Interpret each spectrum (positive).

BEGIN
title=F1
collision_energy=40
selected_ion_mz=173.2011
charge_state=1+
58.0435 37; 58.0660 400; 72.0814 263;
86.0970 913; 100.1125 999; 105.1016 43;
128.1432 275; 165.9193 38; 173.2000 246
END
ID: Ion C10H25N2+, likely [M+H]+ of C10H24N2; structure open. Class: Organonitrogen compounds. (p = 0.97). RT 1.4 min.
Possible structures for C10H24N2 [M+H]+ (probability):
1-N,1-N,3-N-triethylbutane-1,3-diamine, CCNC(C)CCN(CC)CC (0.14)
not listed (0.86)
Peak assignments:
58.0660 C3H8N+
72.0814 C4H10N+
86.0970 C5H12N+
100.1125 C6H14N+
128.1432 C8H18N+
173.2000 C10H25N2+ precursor

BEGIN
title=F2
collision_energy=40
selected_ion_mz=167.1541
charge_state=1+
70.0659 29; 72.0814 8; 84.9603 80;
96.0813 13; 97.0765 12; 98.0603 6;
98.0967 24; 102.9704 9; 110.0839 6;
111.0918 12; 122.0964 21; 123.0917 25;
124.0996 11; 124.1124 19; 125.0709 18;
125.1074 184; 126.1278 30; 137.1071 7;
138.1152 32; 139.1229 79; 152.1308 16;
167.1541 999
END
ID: Composition C10H19N2+; not identified further. (p = 0.99). RT 1.4 min.
Peak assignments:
70.0659 C4H8N+
72.0814 C4H10N+
96.0813 C6H10N+
97.0765 C5H9N2+
98.0967 C6H12N+
111.0918 C6H11N2+
122.0964 C8H12N+
123.0917 C7H11N2+
124.1124 C8H14N+
125.1074 C7H13N2+
126.1278 C8H16N+
139.1229 C8H15N2+
167.1541 C10H19N2+ precursor

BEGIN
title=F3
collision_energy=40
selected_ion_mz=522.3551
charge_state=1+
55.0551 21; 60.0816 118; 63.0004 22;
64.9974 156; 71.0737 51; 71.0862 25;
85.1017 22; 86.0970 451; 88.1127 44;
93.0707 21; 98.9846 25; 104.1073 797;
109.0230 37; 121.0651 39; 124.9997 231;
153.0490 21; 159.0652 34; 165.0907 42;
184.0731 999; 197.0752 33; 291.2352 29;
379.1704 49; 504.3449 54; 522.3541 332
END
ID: Fragments are those of a lysophosphatidylcholine. Mass fits LPC 18:1, C26H52NO7P, as [M+H]+. RT 1.5 min.
Peak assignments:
60.0816 C3H10N+
86.0970 C5H12N+
88.1127 C5H14N+
104.1073 C5H14NO+
124.9997 C2H6O4P+
165.0907 C10H13O2+
184.0731 C5H15NO4P+
504.3449 C26H51NO6P+
522.3541 C26H53NO7P+ precursor

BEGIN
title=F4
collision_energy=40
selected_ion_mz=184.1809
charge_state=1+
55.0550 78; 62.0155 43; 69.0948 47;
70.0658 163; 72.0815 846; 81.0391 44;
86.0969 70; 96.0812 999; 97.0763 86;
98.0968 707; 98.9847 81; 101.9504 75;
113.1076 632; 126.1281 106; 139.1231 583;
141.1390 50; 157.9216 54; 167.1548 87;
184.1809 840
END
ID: Composition C10H22N3+; not identified further. (p = 0.99). RT 1.5 min.
Possible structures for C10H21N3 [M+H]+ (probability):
N'-(3,4,5,6-tetrahydro-2H-azepin-7-yl)butane-1,4-diamine, NCCCCNC1=NCCCCC1 (0.21)
not listed (0.79)
Peak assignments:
55.0550 C4H7+
70.0658 C4H8N+
72.0815 C4H10N+
86.0969 C5H12N+
96.0812 C6H10N+
97.0763 C5H9N2+
98.0968 C6H12N+
113.1076 C6H13N2+
126.1281 C8H16N+
139.1231 C8H15N2+
141.1390 C8H17N2+
167.1548 C10H19N2+
184.1809 C10H22N3+ precursor

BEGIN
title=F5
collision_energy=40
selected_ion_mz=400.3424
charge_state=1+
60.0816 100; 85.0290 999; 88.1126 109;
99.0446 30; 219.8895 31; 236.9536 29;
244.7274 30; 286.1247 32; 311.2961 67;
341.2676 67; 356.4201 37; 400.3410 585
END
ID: Fragments are those of a acylcarnitine. Mass fits CAR 16:0, C23H45NO4, as [M+H]+. RT 1.5 min.
Peak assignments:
60.0816 C3H10N+
85.0290 C4H5O2+
88.1126 C5H14N+
311.2961 C20H39O2+
400.3410 C23H46NO4+ precursor

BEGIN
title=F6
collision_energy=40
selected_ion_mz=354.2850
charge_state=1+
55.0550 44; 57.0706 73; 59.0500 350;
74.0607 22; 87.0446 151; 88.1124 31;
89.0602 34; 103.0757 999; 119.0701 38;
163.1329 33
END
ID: Ion C17H40NO6+, likely [M+NH4]+ of C17H36O6; structure open. Class: Organooxygen compounds. (p = 0.95). RT 1.6 min.
Possible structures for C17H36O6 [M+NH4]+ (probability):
CCCCOCCOCCOCOCCOCCOCCCC (0.29)
not listed (0.71)
Peak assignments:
55.0550 C4H7+
57.0706 C4H9+
59.0500 C3H7O+
87.0446 C4H7O2+
103.0757 C5H11O2+

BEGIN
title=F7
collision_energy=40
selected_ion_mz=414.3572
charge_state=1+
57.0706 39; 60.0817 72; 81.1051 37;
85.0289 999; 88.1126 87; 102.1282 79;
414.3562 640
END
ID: Not annotated. RT 1.5 min.

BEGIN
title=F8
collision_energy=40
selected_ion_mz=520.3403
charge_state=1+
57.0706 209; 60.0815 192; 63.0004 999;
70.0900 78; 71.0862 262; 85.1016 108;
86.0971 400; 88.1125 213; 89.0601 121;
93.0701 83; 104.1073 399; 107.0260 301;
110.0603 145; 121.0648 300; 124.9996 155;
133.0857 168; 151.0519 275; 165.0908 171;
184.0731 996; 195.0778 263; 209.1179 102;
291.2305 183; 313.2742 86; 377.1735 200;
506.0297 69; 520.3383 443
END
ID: Level 3: LPC 18:2 | C26H50NO7P | [M+H]+. RT 1.5 min.
Peak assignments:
57.0706 C4H9+
60.0815 C3H10N+
71.0862 C5H11+
85.1016 C6H13+
86.0971 C5H12N+
88.1125 C5H14N+
93.0701 C7H9+
104.1073 C5H14NO+
110.0603 C6H8NO+
121.0648 C8H9O+
124.9996 C2H6O4P+
151.0519 C5H12O3P+
165.0908 C10H13O2+
184.0731 C5H15NO4P+
195.0778 C7H16O4P+
209.1179 C12H17O3+
313.2742 C19H37O3+
377.1735 C17H30O7P+
520.3383 C26H51NO7P+ precursor

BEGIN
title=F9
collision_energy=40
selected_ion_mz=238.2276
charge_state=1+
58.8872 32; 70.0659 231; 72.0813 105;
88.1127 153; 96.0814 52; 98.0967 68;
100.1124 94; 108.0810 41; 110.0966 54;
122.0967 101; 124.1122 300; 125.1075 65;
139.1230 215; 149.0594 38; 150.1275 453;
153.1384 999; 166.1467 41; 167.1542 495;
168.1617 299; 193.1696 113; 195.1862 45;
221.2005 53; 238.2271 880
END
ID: Composition C14H28N3+; not identified further. (p = 0.95). RT 1.5 min.
Peak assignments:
70.0659 C4H8N+
72.0813 C4H10N+
88.1127 C5H14N+
96.0814 C6H10N+
98.0967 C6H12N+
100.1124 C6H14N+
108.0810 C7H10N+
110.0966 C7H12N+
122.0967 C8H12N+
124.1122 C8H14N+
125.1075 C7H13N2+
139.1230 C8H15N2+
150.1275 C10H16N+
153.1384 C9H17N2+
167.1542 C10H19N2+
193.1696 C12H21N2+
195.1862 C12H23N2+
238.2271 C14H28N3+ precursor

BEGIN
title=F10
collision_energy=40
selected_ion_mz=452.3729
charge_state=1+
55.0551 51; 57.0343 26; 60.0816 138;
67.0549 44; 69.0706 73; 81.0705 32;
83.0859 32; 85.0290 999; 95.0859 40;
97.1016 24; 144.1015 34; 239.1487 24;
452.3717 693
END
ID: No annotation. RT 1.4 min.

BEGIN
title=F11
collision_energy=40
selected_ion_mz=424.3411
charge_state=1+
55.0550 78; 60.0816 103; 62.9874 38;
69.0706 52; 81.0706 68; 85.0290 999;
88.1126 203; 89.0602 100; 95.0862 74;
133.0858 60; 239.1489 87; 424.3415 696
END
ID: Composition C25H46NO4+; not identified further. Class: Fatty Acyls. (p = 1.00). RT 1.3 min.
Peak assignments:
55.0550 C4H7+
60.0816 C3H10N+
69.0706 C5H9+
81.0706 C6H9+
85.0290 C4H5O2+
88.1126 C5H14N+
95.0862 C7H11+
424.3415 C25H46NO4+ precursor

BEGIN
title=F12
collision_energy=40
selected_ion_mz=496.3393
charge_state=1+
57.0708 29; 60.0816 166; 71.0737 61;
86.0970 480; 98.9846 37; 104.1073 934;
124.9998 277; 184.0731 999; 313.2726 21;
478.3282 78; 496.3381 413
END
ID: Level 3: LPC 16:0 | C24H50NO7P | [M+H]+. RT 1.4 min.
Peak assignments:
60.0816 C3H10N+
86.0970 C5H12N+
104.1073 C5H14NO+
124.9998 C2H6O4P+
184.0731 C5H15NO4P+
478.3282 C24H49NO6P+
496.3381 C24H51NO7P+ precursor

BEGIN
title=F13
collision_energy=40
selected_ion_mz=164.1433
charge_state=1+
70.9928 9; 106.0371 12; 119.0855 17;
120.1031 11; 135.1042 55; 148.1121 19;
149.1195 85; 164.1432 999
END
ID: Ion C11H18N+, likely [M+H]+ of C11H17N; structure open. (p = 0.92). RT 1.4 min.
Peak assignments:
119.0855 C9H11+
135.1042 C9H13N+•
148.1121 C10H14N+
149.1195 C10H15N+•
164.1432 C11H18N+ precursor

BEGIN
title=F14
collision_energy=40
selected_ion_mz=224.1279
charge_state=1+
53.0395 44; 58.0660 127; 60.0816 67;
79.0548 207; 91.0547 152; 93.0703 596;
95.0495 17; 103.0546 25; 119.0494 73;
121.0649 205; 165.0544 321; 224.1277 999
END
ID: Composition C12H18NO3+; not identified further. (p = 1.00). RT 1.4 min.
Possible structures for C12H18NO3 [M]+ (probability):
tyrosine betaine, C[N+](C)(C)C(Cc1ccc(O)cc1)C(=O)O (0.10)
C[N+](C)(C)CC(OC(=O)O)c1ccccc1 (in silico) (0.05)
not listed (0.85)
Peak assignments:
53.0395 C4H5+
58.0660 C3H8N+
60.0816 C3H10N+
79.0548 C6H7+
91.0547 C7H7+
93.0703 C7H9+
103.0546 C8H7+
119.0494 C8H7O+
121.0649 C8H9O+
165.0544 C9H9O3+
224.1277 C12H18NO3+ precursor

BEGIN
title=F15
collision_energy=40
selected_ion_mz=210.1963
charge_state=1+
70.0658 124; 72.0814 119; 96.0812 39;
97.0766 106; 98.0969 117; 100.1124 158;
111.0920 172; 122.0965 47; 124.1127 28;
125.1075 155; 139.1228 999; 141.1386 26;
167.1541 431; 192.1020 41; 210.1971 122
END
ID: Composition C12H24N3+; not identified further. (p = 0.98). RT 1.5 min.
Peak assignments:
70.0658 C4H8N+
72.0814 C4H10N+
97.0766 C5H9N2+
98.0969 C6H12N+
100.1124 C6H14N+
111.0920 C6H11N2+
122.0965 C8H12N+
125.1075 C7H13N2+
139.1228 C8H15N2+
167.1541 C10H19N2+
210.1971 C12H24N3+ precursor

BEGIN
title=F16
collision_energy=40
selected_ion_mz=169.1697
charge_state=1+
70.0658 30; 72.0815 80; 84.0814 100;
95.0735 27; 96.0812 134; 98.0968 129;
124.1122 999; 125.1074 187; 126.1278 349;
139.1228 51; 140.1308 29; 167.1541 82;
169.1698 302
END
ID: Ion C10H21N2+, likely [M+H]+ of C10H20N2; structure open. (p = 0.92). RT 1.4 min.
Peak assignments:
72.0815 C4H10N+
84.0814 C5H10N+
96.0812 C6H10N+
98.0968 C6H12N+
124.1122 C8H14N+
125.1074 C7H13N2+
126.1278 C8H16N+
139.1228 C8H15N2+
169.1698 C10H21N2+ precursor

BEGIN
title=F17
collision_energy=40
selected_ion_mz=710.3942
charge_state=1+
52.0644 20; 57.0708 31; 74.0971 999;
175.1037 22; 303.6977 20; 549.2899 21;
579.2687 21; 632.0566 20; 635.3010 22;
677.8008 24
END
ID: Unknown. RT 1.4 min.

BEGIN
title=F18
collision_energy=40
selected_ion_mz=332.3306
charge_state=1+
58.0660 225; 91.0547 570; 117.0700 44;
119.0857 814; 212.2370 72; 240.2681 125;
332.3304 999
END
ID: Tentative composition C23H42N+. (p = 0.79). RT 1.4 min.
Peak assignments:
58.0660 C3H8N+
91.0547 C7H7+
117.0700 C9H9+
119.0857 C9H11+
212.2370 C14H30N+
240.2681 C16H34N+
332.3304 C23H42N+ precursor

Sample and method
Species: Mus musculus
Mass spectrometer: Thermo Q Exactive Plus Orbitrap
Time: 2 weeks post-surgery
Genotype: Fgf21 floxed control (wild type)
Material: heart
Method: positive ion mode, reversed phase C18
Treatment: transverse aortic constriction
Sample metadata: sample source: Heart
Dataset: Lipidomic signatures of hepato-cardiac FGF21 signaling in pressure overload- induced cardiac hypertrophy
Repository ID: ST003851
